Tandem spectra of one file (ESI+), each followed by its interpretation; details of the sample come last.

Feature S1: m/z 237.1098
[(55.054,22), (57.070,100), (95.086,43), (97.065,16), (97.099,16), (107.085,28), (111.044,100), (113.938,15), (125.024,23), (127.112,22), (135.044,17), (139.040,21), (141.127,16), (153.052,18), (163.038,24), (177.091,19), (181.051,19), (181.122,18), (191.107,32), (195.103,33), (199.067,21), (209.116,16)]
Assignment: The ion is C13H17O4+. Confidence 0.99. Eluted at 7.7 min.
Peak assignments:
- 209.116 C12H17O3+ (CO lost)
- 191.107 C12H15O2+ (CH2O2 lost)
- 181.122 C11H17O2+ (C2O2 lost)
- 177.091 C11H13O2+ (C2H4O2 lost)
- 163.038 C9H7O3+ (C4H10O lost)
- 139.040 C7H7O3+ (C6H10O lost)
- 135.044 C8H7O2+
- 125.024 C6H5O3+
- 111.044 C6H7O2+
- 107.085 C8H11+
- 97.065 C6H9O+
- 95.086 C7H11+
- 57.070 C4H9+
- 55.054 C4H7+
Structure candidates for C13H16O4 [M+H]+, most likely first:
- 7% Ethyl vanillin isobutyrate, CCOc1cc(C=O)ccc1OC(=O)C(C)C
- 3% Butyl 2-acetoxybenzoate, CCCCOC(=O)c1ccccc1OC(C)=O
- 90% none of these

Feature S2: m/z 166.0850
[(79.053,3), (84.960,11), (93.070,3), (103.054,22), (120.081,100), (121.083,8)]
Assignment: Level 2: Phenylalanine | C9H11NO2 | [M+H]+ | NC(Cc1ccccc1)C(=O)O. Compound class: Organic acids and derivatives > Carboxylic acids and derivatives. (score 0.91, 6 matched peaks). Eluted at 7.8 min.
Peak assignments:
- 120.081 C8H10N+ (CH2O2 lost)
- 103.054 C8H7+ (CH5NO2 lost)
- 93.070 C7H9+ (C2H3NO2 lost)
- 79.053 C6H7+ (C3H5NO2 lost)

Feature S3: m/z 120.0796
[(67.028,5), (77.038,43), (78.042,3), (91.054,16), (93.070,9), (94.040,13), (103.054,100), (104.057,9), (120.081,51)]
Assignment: The ion is C8H10N+. May be an in-source fragment. Confidence 1.00. Eluted at 7.8 min.
Peak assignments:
- 120.081 precursor
- 103.054 C8H7+ (NH3 lost)
- 93.070 C7H9+ (HCN lost)
- 91.054 C7H7+ (CH3N lost)
- 77.038 C6H5+ (C2H5N lost)

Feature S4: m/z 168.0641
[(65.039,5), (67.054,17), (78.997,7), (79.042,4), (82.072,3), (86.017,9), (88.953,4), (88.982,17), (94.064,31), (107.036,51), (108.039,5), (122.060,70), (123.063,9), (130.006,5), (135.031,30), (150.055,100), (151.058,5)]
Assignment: C8H10NO3+; most likely C8H9NO3 as [M+H]+. No structure assigned. Confidence 0.97. Eluted at 7.9 min.
Peak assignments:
- 150.055 C8H8NO2+ (H2O lost)
- 135.031 C7H5NO2+•
- 122.060 C7H8NO+ (CH2O2 lost)
- 107.036 C6H5NO+•
- 94.064 C6H8N+ (C2H2O3 lost)
- 67.054 C5H7+
- 65.039 C5H5+
Structure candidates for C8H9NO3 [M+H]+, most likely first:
- 10% 2-Amino-3-methoxybenzoic acid, COc1cccc(C(=O)O)c1N
- 4% Pyridoxal, Cc1ncc(CO)c(C=O)c1O
- 4% 4-amino-2-methoxybenzoic acid, COc1cc(N)ccc1C(=O)O
- 82% none of these

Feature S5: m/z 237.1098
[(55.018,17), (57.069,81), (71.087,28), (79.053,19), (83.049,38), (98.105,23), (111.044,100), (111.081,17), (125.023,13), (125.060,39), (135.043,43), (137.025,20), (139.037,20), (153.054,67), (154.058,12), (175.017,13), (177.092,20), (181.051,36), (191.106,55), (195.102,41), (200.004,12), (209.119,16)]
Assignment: The ion is C13H17O4+. Confidence 0.99. Eluted at 8.0 min.
Peak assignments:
- 195.102 C11H15O3+ (C2H2O lost)
- 191.106 C12H15O2+ (CH2O2 lost)
- 153.054 C8H9O3+ (C5H8O lost)
- 125.060 C7H9O2+
- 125.023 C6H5O3+
- 111.081 C7H11O+
- 111.044 C6H7O2+
- 83.049 C5H7O+
- 57.069 C4H9+
- 55.018 C3H3O+

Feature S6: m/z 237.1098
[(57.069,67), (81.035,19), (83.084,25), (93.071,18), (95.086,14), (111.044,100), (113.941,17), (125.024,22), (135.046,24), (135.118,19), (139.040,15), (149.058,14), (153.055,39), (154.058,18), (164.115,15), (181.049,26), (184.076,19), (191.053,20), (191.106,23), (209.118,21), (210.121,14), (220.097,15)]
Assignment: The ion is C13H17O4+. Confidence 0.98. Eluted at 8.1 min.
Peak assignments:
- 191.106 C12H15O2+ (CH2O2 lost)
- 181.049 C9H9O4+ (C4H8 lost)
- 153.055 C8H9O3+ (C5H8O lost)
- 125.024 C6H5O3+
- 111.044 C6H7O2+
- 95.086 C7H11+
- 93.071 C7H9+
- 57.069 C4H9+

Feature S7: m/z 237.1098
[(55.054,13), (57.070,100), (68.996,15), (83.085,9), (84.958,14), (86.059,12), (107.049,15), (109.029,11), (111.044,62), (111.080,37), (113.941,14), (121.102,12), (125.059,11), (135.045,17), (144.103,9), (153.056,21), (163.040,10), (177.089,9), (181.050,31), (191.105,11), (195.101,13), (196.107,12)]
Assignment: The ion is C13H17O4+. Confidence 0.99. Eluted at 8.2 min.
Peak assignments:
- 195.101 C11H15O3+ (C2H2O lost)
- 181.050 C9H9O4+ (C4H8 lost)
- 153.056 C8H9O3+ (C5H8O lost)
- 135.045 C8H7O2+
- 125.059 C7H9O2+
- 121.102 C9H13+
- 111.080 C7H11O+
- 111.044 C6H7O2+
- 109.029 C6H5O2+
- 107.049 C7H7O+
- 83.085 C6H11+
- 68.996 C3HO2+
- 57.070 C4H9+
- 55.054 C4H7+

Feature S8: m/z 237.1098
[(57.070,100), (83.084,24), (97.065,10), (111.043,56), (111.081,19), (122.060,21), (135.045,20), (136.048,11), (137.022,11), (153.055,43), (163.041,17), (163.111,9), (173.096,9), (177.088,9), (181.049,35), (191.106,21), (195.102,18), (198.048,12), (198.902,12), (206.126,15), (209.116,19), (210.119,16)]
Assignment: The ion is C13H17O4+. Confidence 0.96. Eluted at 8.3 min.
Peak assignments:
- 195.102 C11H15O3+ (C2H2O lost)
- 191.106 C12H15O2+ (CH2O2 lost)
- 181.049 C9H9O4+ (C4H8 lost)
- 173.096 C12H13O+ (CH2O2 + H2O lost)
- 163.111 C11H15O+ (C2H2O3 lost)
- 153.055 C8H9O3+ (C5H8O lost)
- 111.081 C7H11O+
- 97.065 C6H9O+
- 57.070 C4H9+

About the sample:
Organism: Streptomyces sp.
Study design: An endophytic Streptomyces strain from Citrus was cultured in two media and analysed by LC-MS for molecular networking. Culture broth (Meio) and mycelium (Micelio) extracts, some with XAD resin, were compared.
Material: culture broth
Medium: GYM
Strain: CBMAI 2043
Project: Endophytic Streptomyces sp. CBMAI 2043
Accession: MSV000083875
